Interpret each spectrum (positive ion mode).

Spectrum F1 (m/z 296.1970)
{"mz": [60.0812, 69.9649, 83.0602, 85.0284, 97.0762, 107.0490, 109.0758, 126.1024, 138.1029, 164.0934, 185.9594, 225.8605, 237.0765, 296.1945], "I": [12, 4, 5, 100, 7, 13, 17, 49, 14, 6, 6, 5, 10, 8], "annotation": ["C3H10N+", "", "C4H7N2+", "C4H5O2+", "C5H9N2+", "C7H7O+", "C6H9N2+", "C6H12N3+", "C7H12N3+", "", "", "", "", "precursor"]}
Assignment: Ion formula probably C15H26N3O3+. This ion alone may not settle the call. Retention time: 73 s.

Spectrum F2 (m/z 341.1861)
{"mz": [54.0487, 80.0231, 107.0492, 133.0650, 136.1118, 149.1196, 192.1021, 218.0611, 249.9088, 299.1742, 324.1576, 341.1867], "I": [4, 4, 33, 46, 8, 8, 37, 4, 5, 29, 5, 100], "annotation": ["", "", "C7H7O+", "C9H9O+", "C9H14N+", "C10H15N+•", "C11H14NO2+", "", "", "", "", "precursor"]}
Assignment: The ion is C20H25N2O3+. Retention time: 92 s.

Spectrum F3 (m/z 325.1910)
{"mz": [134.0964, 135.1039, 136.1121, 148.1125, 149.1198, 152.1069, 160.0752, 160.1120, 307.1801, 325.1908], "I": [5, 8, 8, 5, 4, 15, 3, 8, 57, 100], "annotation": ["C9H12N+", "C9H13N+•", "C9H14N+", "C10H14N+", "", "C9H14NO+", "C10H10NO+", "C11H14N+", "C20H23N2O+ (loss of H2O)", "precursor"]}
Assignment: The ion is C20H25N2O2+. Retention time: 88 s.

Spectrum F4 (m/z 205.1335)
{"mz": [53.9398, 93.0695, 121.0647, 146.0601, 148.0474, 160.1120, 164.0706, 177.1024, 187.1232, 188.0708, 205.1337], "I": [5, 8, 27, 10, 16, 11, 27, 16, 31, 9, 100], "annotation": ["", "C7H9+", "C8H9O+ (loss of C4H8N2)", "C9H8NO+ (loss of C3H9N)", "", "C11H14N+ (loss of CH3NO)", "", "C10H13N2O+ (loss of C2H4)", "C12H15N2+ (loss of H2O)", "", "precursor"]}
Assignment: The ion is C12H17N2O+. Retention time: 79 s.

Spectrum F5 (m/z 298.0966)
{"mz": [55.0607, 86.0319, 95.0603, 97.0765, 109.0280, 109.0760, 126.1023, 136.0617, 145.0313, 207.2091, 238.1911, 283.0813], "I": [4, 5, 4, 5, 12, 11, 8, 100, 6, 5, 8, 5], "annotation": ["", "", "C5H7N2+", "C5H9N2+", "C6H5O2+", "C6H9N2+", "C6H12N3+", "C5H6N5+", "C6H9O2S+", "", "", ""]}
Assignment: C11H16N5O3S+; most likely C11H15N5O3S as [M+H]+. No structure assigned. Retention time: 59 s.
Ranked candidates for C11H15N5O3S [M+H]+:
  23% 5'-methylthioadenosine, CSCC1OC(n2cnc3c(N)ncnc32)C(O)C1O
  77% something else

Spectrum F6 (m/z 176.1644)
{"mz": [67.0545, 71.0493, 74.0603, 81.0699, 95.0604, 123.1168, 125.0024, 130.0652, 140.1433, 141.1270, 145.0287, 158.1537, 161.0466, 176.1644], "I": [29, 12, 43, 49, 13, 21, 51, 25, 27, 27, 26, 100, 57, 35], "annotation": ["C5H7+", "C4H7O+", "C3H8NO+", "C6H9+ (loss of C3H13NO2)", "", "C9H15+ (loss of 2 H2O + NH3)", "", "", "C9H18N+ (loss of 2 H2O)", "C9H17O+ (loss of H2O + NH3)", "", "C9H20NO+ (loss of H2O)", "", "precursor"]}
Assignment: The ion is C9H22NO2+. Retention time: 96 s.
Ranked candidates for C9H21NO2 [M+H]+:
  19% 9-aminononane-1,5-diol, NCCCCC(O)CCCCO
  13% 9-aminononane-1,6-diol, NCCCC(O)CCCCCO
  5% 9-aminononane-2,5-diol, CC(O)CCC(O)CCCCN
  63% something else

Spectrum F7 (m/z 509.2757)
{"mz": [58.0654, 84.0806, 110.0963, 112.1120, 129.1384, 155.1180, 281.0793, 282.7381, 307.0612, 364.1170, 417.1823, 435.1899, 492.2519, 509.2753], "I": [5, 21, 5, 86, 100, 8, 5, 5, 12, 39, 5, 21, 6, 67], "annotation": ["C3H8N+", "C5H10N+", "C7H12N+", "C7H14N+", "C7H17N2+", "C8H15N2O+", "", "", "", "C21H18NO5+", "", "C25H27N2O5+ (loss of C3H10N2)", "", "precursor"]}
Assignment: C28H37N4O5+; most likely C28H36N4O5 as [M+H]+. No structure assigned. Retention time: 80 s.

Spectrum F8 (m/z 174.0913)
{"mz": [95.0600, 130.0654, 146.0601, 156.1384, 174.0906], "I": [3, 5, 26, 17, 100], "annotation": ["", "C9H8N+ (loss of C2H4O)", "C9H8NO+ (loss of C2H4)", "", "precursor"]}
Assignment: C11H12NO+; most likely C11H11NO as [M+H]+. No structure assigned. Retention time: 84 s.

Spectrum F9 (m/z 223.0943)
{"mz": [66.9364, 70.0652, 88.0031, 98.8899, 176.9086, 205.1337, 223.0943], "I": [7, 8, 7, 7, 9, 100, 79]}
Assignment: No annotation. Retention time: 67 s.

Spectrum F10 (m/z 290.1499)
{"mz": [70.0654, 115.0865, 116.0705, 130.0650, 133.0972, 158.0600, 227.1178, 290.1496], "I": [100, 12, 20, 42, 5, 5, 36, 24], "annotation": ["C4H8N+", "C5H11N2O+", "C5H10NO2+", "C9H8N+", "", "C10H8NO+", "C14H15N2O+ (loss of CH5NO2)", "precursor"]}
Assignment: C15H20N3O3+; most likely C15H19N3O3 as [M+H]+. No structure assigned. Retention time: 88 s.
Ranked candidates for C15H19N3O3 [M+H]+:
  20% 2-amino-5-[[2-(1H-indol-3-yl)acetyl]amino]pentanoic acid, NC(CCCNC(=O)Cc1c[nH]c2ccccc12)C(=O)O (in silico)
  80% something else

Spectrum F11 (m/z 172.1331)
{"mz": [69.0700, 70.0654, 88.0393, 95.0854, 109.1012, 112.1120, 126.1275, 130.1227, 130.9662, 148.9771, 154.1226, 172.1330], "I": [4, 8, 5, 16, 5, 100, 20, 13, 4, 10, 16, 48], "annotation": ["C5H9+", "C4H8N+", "", "C7H11+ (loss of C2H7NO2)", "", "C7H14N+ (loss of C2H4O2)", "C8H16N+ (loss of CH2O2)", "C7H16NO+ (loss of C2H2O)", "", "", "C9H16NO+ (loss of H2O)", "precursor"]}
Assignment: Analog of 1-acetamido-4-methylcyclohexane-1-carboxylic acid (CC(=O)NC1(C(=O)O)CCC(C)CC1); mass difference -27.9949, -CO. 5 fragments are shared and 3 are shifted. Formula C9H17NO2, [M+H]+. Treat the relationship as a lead only. Retention time: 98 s.

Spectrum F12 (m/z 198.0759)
{"mz": [60.0813, 122.0598, 123.0438, 138.1278, 140.0704, 174.9852, 198.0748], "I": [6, 10, 9, 6, 100, 6, 14], "annotation": ["", "C7H8NO+ (loss of C2H4O3)", "C7H7O2+ (loss of C2H5NO2)", "", "C7H10NO2+ (loss of C2H2O2)", "", "precursor"]}
Assignment: The ion is C9H12NO4+. Retention time: 99 s.

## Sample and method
Source given for the study: environmental samples
Instrument: Q Exactive
Method: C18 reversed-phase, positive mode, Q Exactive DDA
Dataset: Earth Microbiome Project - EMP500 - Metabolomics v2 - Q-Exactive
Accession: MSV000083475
